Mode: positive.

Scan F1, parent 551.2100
269.0631 999 C10H14NaO7+
551.2081 563 C25H36NaO12+ (precursor)
305.1356 546 C15H22NaO5+
287.1245 441 C15H20NaO4+
181.0470 361 C7H10NaO4+
289.1412 309 C15H22NaO4+
476.1652 294 C22H29NaO10+•
477.1712 240 C22H30NaO10+ (loss of C3H6O2)
268.0550 234 C10H13NaO7+•
231.0988 210 C12H16NaO3+
517.2027 203
227.0522 184 C8H12NaO6+
287.0741 178 C10H16NaO8+
534.2067 151 C25H35NaO11+•
341.0823 145
285.0582 127 C10H14NaO8+
435.1629 117 C20H28NaO9+
230.0918 115 C12H15NaO3+•
368.1076 103 C15H21NaO9+•
433.1461 98 C20H26NaO9+
211.0575 94 C8H12NaO5+
271.1298 92 C15H20NaO3+
Annotation?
Likely formula C25H36O12 ([M+Na]+, ion C25H36NaO12+). Estimated probability 0.99. Eluted at 5.9 min.

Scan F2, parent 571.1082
571.1077 999 C27H23O14+ (precursor)
543.1131 523 C26H23O13+ (loss of CO)
511.0867 399 C25H19O12+ (loss of C2H4O2)
451.0652 85 C23H15O10+
539.0814 62 C26H19O13+ (loss of CH4O)
317.0646 60 C16H13O7+
346.0678 51
345.0599 51 C17H13O8+
469.0763 46 C23H17O11+
479.0601 40 C24H15O11+ (loss of C3H8O3)
483.0912 39 C24H19O11+ (loss of C3H4O3)
387.0707 35 C19H15O9+
383.0745 30 C20H15O8+
227.0545 28 C10H11O6+
Annotation?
Formula only (level 4): ion C27H23O14+; adduct uncertain. Eluted at 5.9 min.

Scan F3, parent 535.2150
289.1407 999 C15H22NaO4+
535.2147 302 C25H36NaO11+ (precursor)
269.0629 122 C10H14NaO7+
Best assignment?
The ion is C25H36NaO11+. Likely class: Prenol lipids. Estimated probability 0.99. Eluted at 5.9 min.

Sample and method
Source: Tetraneuris herbacea
Instrument: Orbitrap Fusion
This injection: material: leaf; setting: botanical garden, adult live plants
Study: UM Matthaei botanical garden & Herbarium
